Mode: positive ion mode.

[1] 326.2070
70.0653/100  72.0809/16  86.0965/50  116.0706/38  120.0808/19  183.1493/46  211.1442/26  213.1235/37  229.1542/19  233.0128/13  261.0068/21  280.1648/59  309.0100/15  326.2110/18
Likely formula C16H27N3O4 ([M+H]+, ion C16H28N3O4+). Confidence 1.00. Eluted at 1.7 min.
Peaks:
- 326.2110 precursor
- 280.1648 C14H22N3O3+ (loss of C2H6O)
- 229.1542 C11H21N2O3+ (loss of C5H7NO)
- 213.1235 C10H17N2O3+ (loss of C6H11NO)
- 211.1442 C11H19N2O2+ (loss of C5H9NO2)
- 183.1493 C10H19N2O+ (loss of C6H9NO3)
- 120.0808 C8H10N+
- 116.0706 C5H10NO2+
- 86.0965 C5H12N+
- 72.0809 C4H10N+
- 70.0653 C4H8N+
Structure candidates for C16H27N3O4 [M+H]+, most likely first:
- 0.10 Ile-Pro-Pro, CCC(C)C(N)C(=O)N1CCCC1C(=O)N1CCCC1C(=O)O
- 0.05 Leu-Pro-Pro, CC(C)CC(N)C(=O)N1CCCC1C(=O)N1CCCC1C(=O)O
- 0.04 Pro-Ile-Pro, CCC(C)C(NC(=O)C1CCCN1)C(=O)N1CCCC1C(=O)O
- 0.81 none of these

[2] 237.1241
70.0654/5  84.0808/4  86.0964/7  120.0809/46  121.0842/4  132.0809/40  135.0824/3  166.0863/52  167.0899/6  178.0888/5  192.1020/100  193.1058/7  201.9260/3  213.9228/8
Likely formula C12H16N2O3 ([M+H]+, ion C12H17N2O3+). Class: Carboxylic acids and derivatives. Confidence 0.98. Eluted at 1.0 min.
Peaks:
- 192.1020 C11H14NO2+ (loss of CH3NO)
- 166.0863 C9H12NO2+ (loss of C3H5NO)
- 132.0809 C9H10N+ (loss of C3H7NO3)
- 120.0809 C8H10N+ (loss of C4H7NO3)
- 86.0964 C5H12N+ (loss of C7H5NO3)
- 84.0808 C5H10N+ (loss of C7H7NO3)
- 70.0654 C4H8N+ (loss of C8H9NO3)

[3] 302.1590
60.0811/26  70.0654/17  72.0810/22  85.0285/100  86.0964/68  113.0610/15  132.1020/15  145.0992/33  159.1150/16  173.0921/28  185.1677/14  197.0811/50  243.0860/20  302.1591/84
Level 3: CAR 7:2;O2 | C14H23NO6 | [M+H]+. Eluted at 1.1 min.
Peaks:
- 302.1591 precursor
- 243.0860 C11H15O6+ (loss of C3H9N)
- 197.0811 C10H13O4+ (loss of C4H11NO2)
- 132.1020 C6H14NO2+ (loss of C8H10O4)
- 86.0964 C5H12N+
- 85.0285 C4H5O2+
- 72.0810 C4H10N+
- 70.0654 C4H8N+
- 60.0811 C3H10N+

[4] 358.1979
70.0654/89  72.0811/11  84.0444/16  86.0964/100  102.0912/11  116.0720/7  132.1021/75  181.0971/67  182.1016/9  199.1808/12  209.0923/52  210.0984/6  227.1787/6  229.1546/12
Likely formula C16H27N3O6 ([M+H]+, ion C16H28N3O6+). Class: Carboxylic acids and derivatives. Confidence 0.99. Eluted at 1.2 min.
Peaks:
- 229.1546 C11H21N2O3+ (loss of C5H7NO3)
- 209.0923 C10H13N2O3+ (loss of C6H15NO3)
- 199.1808 C11H23N2O+ (loss of C5H5NO5)
- 181.0971 C9H13N2O2+ (loss of C7H15NO4)
- 132.1021 C6H14NO2+
- 102.0912 C5H12NO+
- 86.0964 C5H12N+
- 84.0444 C4H6NO+
- 72.0811 C4H10N+
- 70.0654 C4H8N+
Structure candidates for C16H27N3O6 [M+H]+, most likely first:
- 0.12 Pro-Glu-Ile, CCC(C)C(NC(=O)C(CCC(=O)O)NC(=O)C1CCCN1)C(=O)O
- 0.03 Glu-Ile-Pro, CCC(C)C(NC(=O)C(N)CCC(=O)O)C(=O)N1CCCC1C(=O)O
- 0.85 none of these

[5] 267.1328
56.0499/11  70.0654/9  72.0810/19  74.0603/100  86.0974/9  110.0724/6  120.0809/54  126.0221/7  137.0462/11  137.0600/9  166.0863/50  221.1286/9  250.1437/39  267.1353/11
H-Thr-Phe-OH, C13H18N2O4, [M+H]+, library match (level 2). SMILES CC(O)C(N)C(=O)NC(Cc1ccccc1)C(=O)O. Belongs to Organic acids and derivatives > Carboxylic acids and derivatives. Eluted at 1.1 min.
Peaks:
- 267.1353 precursor
- 221.1286 C12H17N2O2+ (loss of CH2O2)
- 166.0863 C9H12NO2+ (loss of C4H7NO2)
- 137.0600 C8H9O2+ (loss of C5H10N2O2)
- 120.0809 C8H10N+ phenylalanine immonium
- 86.0974 C5H12N+ (loss of C8H7NO4)
- 74.0603 C3H8NO+ (loss of C10H11NO3)
- 72.0810 C4H10N+ (loss of C9H9NO4)
- 70.0654 C4H8N+ (loss of C9H11NO4)
- 56.0499 C3H6N+

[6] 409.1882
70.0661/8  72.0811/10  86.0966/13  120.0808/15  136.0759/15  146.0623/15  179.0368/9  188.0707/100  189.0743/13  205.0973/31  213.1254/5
Ion formula C22H25N4O4+; adduct and structure open. Class: Indoles and derivatives. Confidence 0.99. Eluted at 1.2 min.
Peaks:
- 205.0973 C11H13N2O2+
- 188.0707 C11H10NO2+
- 136.0759 C8H10NO+
- 120.0808 C8H10N+
- 86.0966 C5H12N+
- 72.0811 C4H10N+
- 70.0661 C4H8N+
Structure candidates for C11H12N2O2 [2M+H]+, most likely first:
- 0.30 Tryptophan, NC(Cc1c[nH]c2ccccc12)C(=O)O
- 0.70 none of these

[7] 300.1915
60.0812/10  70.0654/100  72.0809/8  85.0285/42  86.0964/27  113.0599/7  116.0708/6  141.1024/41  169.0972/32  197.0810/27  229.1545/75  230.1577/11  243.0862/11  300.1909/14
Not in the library, but it fragments like diprotin A (CCC(C)C(N)C(=O)N1CCCC1C(=O)NC(C(=O)O)C(C)CC) offset by -42.0470 = -C3H6. That gives C14H25N3O4 ([M+H]+). Treat the relationship as a lead only. Eluted at 1.1 min.
Peaks:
- 300.1909 precursor
- 229.1545 C11H21N2O3+ (loss of C3H5NO)
- 169.0972 C8H13N2O2+ (loss of C6H13NO2)
- 141.1024 C7H13N2O+ (loss of C7H13NO3)
- 116.0708 C5H10NO2+ (loss of C9H16N2O2)
- 86.0964 C5H12N+
- 72.0809 C4H10N+
- 70.0654 C4H8N+

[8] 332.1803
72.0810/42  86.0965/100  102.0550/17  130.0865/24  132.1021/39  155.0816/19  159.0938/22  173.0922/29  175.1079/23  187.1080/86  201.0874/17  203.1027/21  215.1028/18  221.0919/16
Likely formula C14H25N3O6 ([M+H]+, ion C14H26N3O6+). Confidence 0.97. Eluted at 1.1 min.
Peaks:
- 221.0919 C11H13N2O3+ (loss of C3H13NO3)
- 215.1028 C9H15N2O4+ (loss of C5H11NO2)
- 203.1027 C8H15N2O4+ (loss of C6H11NO2)
- 201.0874 C8H13N2O4+ (loss of C6H13NO2)
- 187.1080 C8H15N2O3+ (loss of C6H11NO3)
- 175.1079 C7H15N2O3+ (loss of C7H11NO3)
- 173.0922 C7H13N2O3+ (loss of C7H13NO3)
- 155.0816 C7H11N2O2+ (loss of C7H15NO4)
- 132.1021 C6H14NO2+
- 130.0865 C6H12NO2+
- 102.0550 C4H8NO2+
- 86.0965 C5H12N+
- 72.0810 C4H10N+

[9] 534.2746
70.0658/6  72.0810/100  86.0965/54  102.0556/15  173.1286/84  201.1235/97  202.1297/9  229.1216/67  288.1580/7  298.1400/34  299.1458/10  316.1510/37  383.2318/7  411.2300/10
Likely formula C22H39N5O10 ([M+H]+, ion C22H40N5O10+). Confidence 0.98. Eluted at 1.3 min.
Peaks:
- 316.1510 C13H22N3O6+
- 298.1400 C13H20N3O5+
- 229.1216 C15H17O2+
- 201.1235 C9H17N2O3+
- 173.1286 C8H17N2O2+
- 102.0556 C4H8NO2+
- 86.0965 C5H12N+
- 72.0810 C4H10N+
- 70.0658 C4H8N+
Structure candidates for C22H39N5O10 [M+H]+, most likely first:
- 0.06 CC(C)CC(NC(=O)C(CO)NC(=O)C(CCC(=O)O)NC(=O)C(N)C(C)C)C(=O)NC(CO)C(=O)O (in silico)
- 0.04 CCC(C)C(NC(=O)C(CO)NC(=O)C(CCC(=O)O)NC(=O)C(N)C(C)C)C(=O)NC(CO)C(=O)O (in silico)
- 0.90 none of these

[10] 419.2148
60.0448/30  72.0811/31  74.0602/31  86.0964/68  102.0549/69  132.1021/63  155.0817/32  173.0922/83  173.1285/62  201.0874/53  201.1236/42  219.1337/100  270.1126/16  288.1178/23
Likely formula C17H30N4O8 ([M+H]+, ion C17H31N4O8+). Class: Polypeptides. Confidence 0.98. Eluted at 1.2 min.
Peaks:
- 288.1178 C11H18N3O6+ (loss of C6H13NO2)
- 270.1126 C16H16NO3+ (loss of CH15N3O5)
- 219.1337 C9H19N2O4+
- 201.1236 C9H17N2O3+
- 201.0874 C8H13N2O4+
- 173.1285 C8H17N2O2+
- 173.0922 C7H13N2O3+
- 155.0817 C7H11N2O2+
- 132.1021 C6H14NO2+
- 102.0549 C4H8NO2+
- 86.0964 C5H12N+
- 74.0602 C3H8NO+
- 72.0811 C4H10N+
- 60.0448 C2H6NO+

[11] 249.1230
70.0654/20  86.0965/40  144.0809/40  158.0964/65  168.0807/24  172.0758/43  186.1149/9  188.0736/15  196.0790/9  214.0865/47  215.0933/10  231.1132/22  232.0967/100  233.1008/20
Ion formula C13H17N2O3+; adduct and structure open. Confidence 0.94. Eluted at 1.3 min.
Peaks:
- 232.0967 C13H14NO3+ (loss of NH3)
- 231.1132 C13H15N2O2+ (loss of H2O)
- 214.0865 C13H12NO2+ (loss of H2O + NH3)
- 172.0758 C11H10NO+ (loss of C2H7NO2)
- 168.0807 C12H10N+ (loss of CH7NO3)
- 158.0964 C11H12N+ (loss of C2H5NO3)
- 144.0809 C10H10N+ (loss of C3H7NO3)
- 86.0965 C5H12N+ (loss of C8H5NO3)
- 70.0654 C4H8N+ (loss of C9H9NO3)
Structure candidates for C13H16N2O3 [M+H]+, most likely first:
- 0.20 2-amino-3-[2-(2-hydroxyethyl)-1H-indol-3-yl]propanoic acid, NC(Cc1c(CCO)[nH]c2ccccc12)C(=O)O
- 0.80 none of these

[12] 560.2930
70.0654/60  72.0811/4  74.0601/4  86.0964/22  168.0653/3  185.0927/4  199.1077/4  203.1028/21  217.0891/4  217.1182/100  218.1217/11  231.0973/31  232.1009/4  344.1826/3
Likely formula C24H41N5O10 ([M+H]+, ion C24H42N5O10+). Class: Polypeptides. Confidence 0.98. Eluted at 1.9 min.
Peaks:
- 231.0973 C9H15N2O5+
- 217.1182 C9H17N2O4+
- 203.1028 C8H15N2O4+
- 86.0964 C5H12N+
- 72.0811 C4H10N+
- 70.0654 C4H8N+
Structure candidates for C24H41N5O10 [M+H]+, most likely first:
- 0.20 CCC(C)C(NC(=O)C(CCC(=O)O)NC(=O)C(N)C(C)O)C(=O)N1CCCC1C(=O)NC(C(=O)O)C(C)O (in silico)
- 0.80 none of these

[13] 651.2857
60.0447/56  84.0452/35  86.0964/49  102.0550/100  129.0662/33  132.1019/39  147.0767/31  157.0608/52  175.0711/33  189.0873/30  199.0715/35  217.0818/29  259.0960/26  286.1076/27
Likely formula C25H42N6O14 ([M+H]+, ion C25H43N6O14+). Confidence 0.92. Eluted at 1.5 min.
Peaks:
- 259.0960 C15H15O4+
- 217.0818 C8H13N2O5+
- 175.0711 C6H11N2O4+
- 157.0608 C6H9N2O3+
- 147.0767 C5H11N2O3+
- 132.1019 C6H14NO2+
- 129.0662 C5H9N2O2+
- 102.0550 C4H8NO2+
- 86.0964 C5H12N+
- 84.0452 C4H6NO+
- 60.0447 C2H6NO+

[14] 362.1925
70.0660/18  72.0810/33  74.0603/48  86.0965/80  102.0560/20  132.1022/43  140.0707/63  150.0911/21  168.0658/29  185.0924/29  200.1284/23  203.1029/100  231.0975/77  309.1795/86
Likely formula C15H27N3O7 ([M+H]+, ion C15H28N3O7+). Confidence 0.98. Eluted at 1.2 min.
Peaks:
- 231.0975 C9H15N2O5+ (loss of C6H13NO2)
- 203.1029 C8H15N2O4+ (loss of C7H13NO3)
- 200.1284 C10H18NO3+ (loss of C5H10N2O4)
- 185.0924 C8H13N2O3+ (loss of C7H15NO4)
- 168.0658 C8H10NO3+ (loss of C7H18N2O4)
- 150.0911 C9H12NO+
- 140.0707 C7H10NO2+
- 132.1022 C6H14NO2+
- 102.0560 C4H8NO2+
- 86.0965 C5H12N+
- 74.0603 C3H8NO+
- 72.0810 C4H10N+
- 70.0660 C4H8N+
Structure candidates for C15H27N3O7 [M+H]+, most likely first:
- 0.06 Thr-Glu-Leu, CC(C)CC(NC(=O)C(CCC(=O)O)NC(=O)C(N)C(C)O)C(=O)O
- 0.05 Thr-Glu-Ile, CCC(C)C(NC(=O)C(CCC(=O)O)NC(=O)C(N)C(C)O)C(=O)O
- 0.89 none of these

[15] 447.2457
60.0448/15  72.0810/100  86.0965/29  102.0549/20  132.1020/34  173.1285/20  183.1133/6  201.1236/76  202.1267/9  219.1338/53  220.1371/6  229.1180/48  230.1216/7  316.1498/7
Likely formula C19H34N4O8 ([M+H]+, ion C19H35N4O8+). Confidence 0.99. Eluted at 1.8 min.
Peaks:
- 316.1498 C13H22N3O6+ (loss of C6H13NO2)
- 229.1180 C10H17N2O4+
- 219.1338 C9H19N2O4+
- 201.1236 C9H17N2O3+
- 183.1133 C9H15N2O2+
- 173.1285 C8H17N2O2+
- 132.1020 C6H14NO2+
- 102.0549 C4H8NO2+
- 86.0965 C5H12N+
- 72.0810 C4H10N+
- 60.0448 C2H6NO+
Structure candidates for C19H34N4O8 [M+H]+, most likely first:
- 0.19 CC(C)CC(NC(=O)C(CO)NC(=O)C(CCC(=O)O)NC(=O)C(N)C(C)C)C(=O)O (in silico)
- 0.81 none of these

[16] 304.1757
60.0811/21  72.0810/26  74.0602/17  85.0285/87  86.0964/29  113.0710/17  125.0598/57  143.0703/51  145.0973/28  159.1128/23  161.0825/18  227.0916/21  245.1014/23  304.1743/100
acylcarnitine; CAR 7:1;O2; C14H25NO6; [M+H]+. Eluted at 1.2 min.
Peaks:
- 304.1743 precursor
- 245.1014 C11H17O6+ (loss of C3H9N)
- 227.0916 C11H15O5+ (loss of C3H11NO)
- 143.0703 C7H11O3+ (loss of C7H15NO3)
- 125.0598 C7H9O2+ (loss of C7H17NO4)
- 86.0964 C5H12N+
- 85.0285 C4H5O2+
- 74.0602 C3H8NO+
- 72.0810 C4H10N+
- 60.0811 C3H10N+

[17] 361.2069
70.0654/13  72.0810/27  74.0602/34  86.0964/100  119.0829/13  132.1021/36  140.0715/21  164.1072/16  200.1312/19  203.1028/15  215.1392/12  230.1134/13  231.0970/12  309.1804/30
Likely formula C15H28N4O6 ([M+H]+, ion C15H29N4O6+). Confidence 0.95. Eluted at 1.0 min.
Peaks:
- 231.0970 C9H15N2O5+ (loss of C6H14N2O)
- 230.1134 C9H16N3O4+ (loss of C6H13NO2)
- 215.1392 C10H19N2O3+ (loss of C5H10N2O3)
- 203.1028 C8H15N2O4+ (loss of C7H14N2O2)
- 200.1312 C13H16N2+•
- 164.1072 C10H14NO+ (loss of C5H15N3O5)
- 140.0715 C7H10NO2+
- 132.1021 C6H14NO2+
- 86.0964 C5H12N+
- 74.0602 C3H8NO+
- 72.0810 C4H10N+
- 70.0654 C4H8N+

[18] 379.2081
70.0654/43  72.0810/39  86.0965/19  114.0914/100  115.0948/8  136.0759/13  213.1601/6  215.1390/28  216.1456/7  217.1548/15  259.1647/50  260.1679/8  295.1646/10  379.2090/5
Likely formula C16H30N2O8 ([M+H]+, ion C16H31N2O8+). Class: Carboxylic acids and derivatives. Confidence 0.94. Eluted at 1.8 min.
Peaks:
- 379.2090 precursor
- 295.1646 C15H23N2O4+ (loss of CH8O4)
- 259.1647 C12H23N2O4+ (loss of C4H8O4)
- 217.1548 C10H21N2O3+ (loss of C6H10O5)
- 215.1390 C10H19N2O3+ (loss of C6H12O5)
- 213.1601 C11H21N2O2+ (loss of C5H10O6)
- 136.0759 C8H10NO+
- 114.0914 C6H12NO+
- 86.0965 C5H12N+
- 72.0810 C4H10N+
- 70.0654 C4H8N+

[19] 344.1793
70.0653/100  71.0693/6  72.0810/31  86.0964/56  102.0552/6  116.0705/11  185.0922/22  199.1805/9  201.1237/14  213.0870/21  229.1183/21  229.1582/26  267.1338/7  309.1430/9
Likely formula C15H25N3O6 ([M+H]+, ion C15H26N3O6+). Confidence 0.99. Eluted at 1.5 min.
Peaks:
- 309.1430 C15H21N2O5+ (loss of H2O + NH3)
- 267.1338 C13H19N2O4+ (loss of C2H7NO2)
- 229.1582 C14H19N3+•
- 229.1183 C10H17N2O4+ (loss of C5H9NO2)
- 213.0870 C9H13N2O4+ (loss of C6H13NO2)
- 201.1237 C9H17N2O3+ (loss of C6H9NO3)
- 199.1805 C11H23N2O+ (loss of C4H3NO5)
- 185.0922 C8H13N2O3+ (loss of C7H13NO3)
- 116.0705 C5H10NO2+
- 102.0552 C4H8NO2+
- 86.0964 C5H12N+
- 72.0810 C4H10N+
- 70.0653 C4H8N+

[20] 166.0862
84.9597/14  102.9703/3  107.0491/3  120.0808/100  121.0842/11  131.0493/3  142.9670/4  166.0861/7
Ion formula C9H12NO2+; adduct and structure open. Class: Carboxylic acids and derivatives. May be an in-source fragment. Confidence 1.00. Eluted at 1.0 min.
Peaks:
- 166.0861 precursor
- 120.0808 C8H10N+ (loss of CH2O2)

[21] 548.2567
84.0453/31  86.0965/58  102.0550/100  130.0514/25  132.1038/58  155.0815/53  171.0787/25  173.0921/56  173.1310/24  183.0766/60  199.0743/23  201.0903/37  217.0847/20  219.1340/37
Likely formula C22H37N5O11 ([M+H]+, ion C22H38N5O11+). Class: Polypeptides. Confidence 0.99. Eluted at 1.4 min.
Peaks:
- 219.1340 C9H19N2O4+
- 201.0903 C13H13O2+
- 183.0766 C8H11N2O3+
- 173.0921 C7H13N2O3+
- 171.0787 C10H9N3+•
- 155.0815 C7H11N2O2+
- 102.0550 C4H8NO2+
- 86.0965 C5H12N+
- 84.0453 C4H6NO+
Structure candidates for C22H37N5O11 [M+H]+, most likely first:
- 0.15 CC(C)CC(NC(=O)C(CO)NC(=O)C(CCC(=O)O)NC(=O)C(C)NC(=O)C(N)CCC(=O)O)C(=O)O (in silico)
- 0.85 none of these

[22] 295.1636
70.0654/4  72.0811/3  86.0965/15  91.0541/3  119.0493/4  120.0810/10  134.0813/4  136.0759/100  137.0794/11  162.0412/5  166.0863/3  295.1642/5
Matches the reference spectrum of H-Tyr-Leu-OH. Formula C15H22N2O4, ion [M+H]+, structure CC(C)CC(NC(=O)C(N)Cc1ccc(O)cc1)C(=O)O. Regioisomers cannot be ruled out by MS2. Class: Carboxylic acids and derivatives. Eluted at 1.7 min.
Peaks:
- 295.1642 precursor
- 166.0863 C9H12NO2+ (loss of C6H11NO2)
- 136.0759 C8H10NO+ (loss of C7H13NO3)
- 120.0810 C8H10N+ (loss of C7H13NO4)
- 119.0493 C8H7O+ (loss of C7H16N2O3)
- 91.0541 C7H7+
- 86.0965 C5H12N+
- 72.0811 C4H10N+
- 70.0654 C4H8N+

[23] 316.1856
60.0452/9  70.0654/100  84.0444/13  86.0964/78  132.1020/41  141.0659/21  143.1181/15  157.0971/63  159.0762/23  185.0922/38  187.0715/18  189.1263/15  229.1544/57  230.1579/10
Likely formula C14H25N3O5 ([M+H]+, ion C14H26N3O5+). Class: Carboxylic acids and derivatives. Confidence 1.00. Eluted at 1.1 min.
Peaks:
- 229.1544 C11H21N2O3+ (loss of C3H5NO2)
- 187.0715 C7H11N2O4+ (loss of C7H15NO)
- 185.0922 C8H13N2O3+ (loss of C6H13NO2)
- 159.0762 C6H11N2O3+ (loss of C8H15NO2)
- 157.0971 C7H13N2O2+ (loss of C7H13NO3)
- 143.1181 C7H15N2O+ (loss of C7H11NO4)
- 141.0659 C6H9N2O2+ (loss of C8H17NO3)
- 132.1020 C6H14NO2+ (loss of C8H12N2O3)
- 86.0964 C5H12N+
- 84.0444 C4H6NO+
- 70.0654 C4H8N+
- 60.0452 C2H6NO+
Structure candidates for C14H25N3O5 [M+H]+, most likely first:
- 0.12 Ser-Pro-Leu, CC(C)CC(NC(=O)C1CCCN1C(=O)C(N)CO)C(=O)O
- 0.06 Ser-Pro-Ile, CCC(C)C(NC(=O)C1CCCN1C(=O)C(N)CO)C(=O)O
- 0.82 none of these

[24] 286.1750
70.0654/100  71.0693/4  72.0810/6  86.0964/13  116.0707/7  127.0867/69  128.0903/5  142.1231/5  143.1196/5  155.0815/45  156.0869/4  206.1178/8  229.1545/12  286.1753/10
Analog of diprotin A (CCC(C)C(N)C(=O)N1CCCC1C(=O)NC(C(=O)O)C(C)CC); mass difference -56.0626, -C4H8. So [M+H]+ of C13H23N3O4. The formula is firmer than the structure. Eluted at 1.5 min.
Peaks:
- 286.1753 precursor
- 229.1545 C11H21N2O3+ (loss of C2H3NO)
- 155.0815 C7H11N2O2+ (loss of C6H13NO2)
- 127.0867 C6H11N2O+ (loss of C7H13NO3)
- 116.0707 C5H10NO2+ (loss of C8H14N2O2)
- 86.0964 C5H12N+
- 72.0810 C4H10N+
- 70.0654 C4H8N+

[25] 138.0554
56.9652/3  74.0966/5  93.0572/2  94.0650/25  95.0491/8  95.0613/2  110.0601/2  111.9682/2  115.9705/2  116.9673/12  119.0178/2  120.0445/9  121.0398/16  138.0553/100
Ion formula C7H8NO2+; adduct and structure open. Confidence 1.00. Eluted at 0.9 min.
Peaks:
- 138.0553 precursor
- 120.0445 C7H6NO+ (loss of H2O)
- 110.0601 C6H8NO+ (loss of CO)
- 95.0491 C6H7O+ (loss of HNCO)
- 94.0650 C6H8N+ (loss of CO2)

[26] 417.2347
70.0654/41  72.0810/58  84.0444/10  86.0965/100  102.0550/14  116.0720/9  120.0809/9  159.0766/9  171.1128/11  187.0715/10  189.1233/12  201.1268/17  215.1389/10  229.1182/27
Likely formula C18H32N4O7 ([M+H]+, ion C18H33N4O7+). Class: Polypeptides. Confidence 0.97. Eluted at 1.7 min.
Peaks:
- 229.1182 C10H17N2O4+ (loss of C8H16N2O3)
- 215.1389 C10H19N2O3+
- 201.1268 C14H17O+
- 189.1233 C8H17N2O3+
- 187.0715 C7H11N2O4+
- 171.1128 C8H15N2O2+
- 159.0766 C6H11N2O3+
- 120.0809 C8H10N+
- 102.0550 C4H8NO2+
- 86.0965 C5H12N+
- 84.0444 C4H6NO+
- 72.0810 C4H10N+
- 70.0654 C4H8N+

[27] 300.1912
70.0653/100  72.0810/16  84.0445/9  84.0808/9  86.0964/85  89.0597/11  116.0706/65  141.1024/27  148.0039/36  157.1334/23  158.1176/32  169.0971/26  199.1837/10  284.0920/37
Likely formula C14H25N3O4 ([M+H]+, ion C14H26N3O4+). Confidence 0.99. Eluted at 1.6 min.
Peaks:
- 169.0971 C8H13N2O2+ (loss of C6H13NO2)
- 158.1176 C8H16NO2+ (loss of C6H10N2O2)
- 157.1334 C8H17N2O+ (loss of C6H9NO3)
- 141.1024 C7H13N2O+ (loss of C7H13NO3)
- 116.0706 C5H10NO2+ (loss of C9H16N2O2)
- 86.0964 C5H12N+
- 84.0808 C5H10N+
- 84.0445 C4H6NO+
- 72.0810 C4H10N+
- 70.0653 C4H8N+
Structure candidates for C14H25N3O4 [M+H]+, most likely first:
- 0.11 Ala-Ile-Pro, CCC(C)C(NC(=O)C(C)N)C(=O)N1CCCC1C(=O)O
- 0.89 none of these

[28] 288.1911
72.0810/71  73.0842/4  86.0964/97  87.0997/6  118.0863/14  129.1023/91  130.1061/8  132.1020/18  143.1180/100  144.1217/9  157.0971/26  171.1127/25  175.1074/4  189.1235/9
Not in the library, but it fragments like Gly-Ile (CCC(C)C(NC(=O)CN)C(=O)O) offset by +99.0684 = +C5H9NO. Likely C13H25N3O4, observed as [M+H]+. The scaffold is a hypothesis. Eluted at 1.8 min.
Peaks:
- 189.1235 C8H17N2O3+ (loss of C5H9NO)
- 171.1127 C8H15N2O2+ (loss of C5H11NO2)
- 143.1180 C7H15N2O+ (loss of C6H11NO3)
- 132.1020 C6H14NO2+ (loss of C7H12N2O2)
- 129.1023 C6H13N2O+ (loss of C7H13NO3)
- 118.0863 C5H12NO2+ (loss of C8H14N2O2)
- 86.0964 C5H12N+
- 72.0810 C4H10N+

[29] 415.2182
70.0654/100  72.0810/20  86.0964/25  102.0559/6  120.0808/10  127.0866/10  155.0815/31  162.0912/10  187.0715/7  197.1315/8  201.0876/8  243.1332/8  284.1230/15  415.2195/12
Likely formula C18H30N4O7 ([M+H]+, ion C18H31N4O7+). Class: Polypeptides. Confidence 0.98. Eluted at 1.4 min.
Peaks:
- 415.2195 precursor
- 284.1230 C12H18N3O5+ (loss of C6H13NO2)
- 243.1332 C11H19N2O4+ (loss of C7H12N2O3)
- 201.0876 C8H13N2O4+
- 197.1315 C15H17+
- 187.0715 C7H11N2O4+
- 162.0912 C10H12NO+
- 155.0815 C7H11N2O2+
- 127.0866 C6H11N2O+
- 120.0808 C8H10N+
- 102.0559 C4H8NO2+
- 86.0964 C5H12N+
- 72.0810 C4H10N+
- 70.0654 C4H8N+
Structure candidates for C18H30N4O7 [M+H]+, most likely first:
- 0.10 CCC(C)C(NC(=O)C(CCC(=O)O)NC(=O)CNC(=O)C1CCCN1)C(=O)O (in silico)
- 0.09 CC(C)CC(NC(=O)C(CCC(=O)O)NC(=O)CNC(=O)C1CCCN1)C(=O)O (in silico)
- 0.81 none of these

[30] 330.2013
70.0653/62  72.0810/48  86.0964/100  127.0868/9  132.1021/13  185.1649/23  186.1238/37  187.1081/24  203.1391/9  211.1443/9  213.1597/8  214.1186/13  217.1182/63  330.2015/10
Likely formula C15H27N3O5 ([M+H]+, ion C15H28N3O5+). Confidence 0.98. Eluted at 0.9 min.
Peaks:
- 330.2015 precursor
- 217.1182 C9H17N2O4+ (loss of C6H11NO)
- 214.1186 C9H16N3O3+ (loss of C6H12O2)
- 213.1597 C11H21N2O2+ (loss of C4H7NO3)
- 211.1443 C11H19N2O2+ (loss of C4H9NO3)
- 203.1391 C9H19N2O3+ (loss of C6H9NO2)
- 187.1081 C8H15N2O3+ (loss of C7H13NO2)
- 186.1238 C8H16N3O2+ (loss of C7H12O3)
- 185.1649 C10H21N2O+ (loss of C5H7NO4)
- 132.1021 C6H14NO2+ (loss of C9H14N2O3)
- 127.0868 C6H11N2O+
- 86.0964 C5H12N+
- 72.0810 C4H10N+
- 70.0653 C4H8N+
Structure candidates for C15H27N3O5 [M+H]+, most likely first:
- 0.10 Ile-Pro-Thr, CCC(C)C(N)C(=O)N1CCCC1C(=O)NC(C(=O)O)C(C)O
- 0.06 Leu-Pro-Thr, CC(C)CC(N)C(=O)N1CCCC1C(=O)NC(C(=O)O)C(C)O
- 0.84 none of these

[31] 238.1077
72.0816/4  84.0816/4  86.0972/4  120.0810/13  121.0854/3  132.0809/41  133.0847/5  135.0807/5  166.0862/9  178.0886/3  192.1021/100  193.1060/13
Likely formula C12H15NO4 ([M+H]+, ion C12H16NO4+). Class: Carboxylic acids and derivatives. Confidence 0.95. Eluted at 1.0 min.
Peaks:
- 192.1021 C11H14NO2+ (loss of CH2O2)
- 166.0862 C9H12NO2+ (loss of C3H4O2)
- 135.0807 C9H11O+ (loss of C3H5NO3)
- 132.0809 C9H10N+ (loss of C3H6O4)
- 120.0810 C8H10N+ (loss of C4H6O4)
Structure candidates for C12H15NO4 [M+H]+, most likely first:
- 0.10 2-[(2-methoxyacetyl)amino]-3-phenylpropanoic acid, COCC(=O)NC(Cc1ccccc1)C(=O)O
- 0.05 2-(2-carboxyethylamino)-3-phenylpropanoic acid, O=C(O)CCNC(Cc1ccccc1)C(=O)O (in silico)
- 0.85 none of these

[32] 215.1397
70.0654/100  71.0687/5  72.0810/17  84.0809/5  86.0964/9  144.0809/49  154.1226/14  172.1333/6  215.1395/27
Ion formula C10H19N2O3+; adduct and structure open. Class: Carboxylic acids and derivatives. Confidence 1.00. Eluted at 1.7 min.
Peaks:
- 215.1395 precursor
- 172.1333 C9H18NO2+ (loss of HNCO)
- 154.1226 C9H16NO+ (loss of CH3NO2)
- 144.0809 C10H10N+ (loss of H9NO3)
- 86.0964 C5H12N+ (loss of C5H7NO3)
- 84.0809 C5H10N+ (loss of C5H9NO3)
- 72.0810 C4H10N+ (loss of C6H9NO3)
- 70.0654 C4H8N+ (loss of C6H11NO3)

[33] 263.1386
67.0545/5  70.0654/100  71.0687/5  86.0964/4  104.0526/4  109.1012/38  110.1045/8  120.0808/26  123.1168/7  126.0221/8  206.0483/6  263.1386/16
Likely formula C14H18N2O3 ([M+H]+, ion C14H19N2O3+). Class: Carboxylic acids and derivatives. Confidence 0.81. Eluted at 1.4 min.
Peaks:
- 263.1386 precursor
- 123.1168 C9H15+ (loss of C5H4N2O3)
- 120.0808 C8H10N+ (loss of C6H9NO3)
- 109.1012 C8H13+ (loss of C6H6N2O3)
- 70.0654 C4H8N+ (loss of C10H11NO3)
- 67.0545 C5H7+ (loss of C9H12N2O3)

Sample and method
Sample origin: Mus musculus
Acquired on: Q-Exactive
Preparation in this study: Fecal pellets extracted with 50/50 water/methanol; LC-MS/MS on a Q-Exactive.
This injection: medium: high-fat diet; cage: 4; extract: 50/50 water/methanol; material: feces; latitude and longitude as deposited: 32.84 N, 117.26 W; time: collection 12; genotype: LDLR knockout; treatment: room air control; dose: 8 weeks; setting: On counter
Title: Mouse Fecal Metabolites
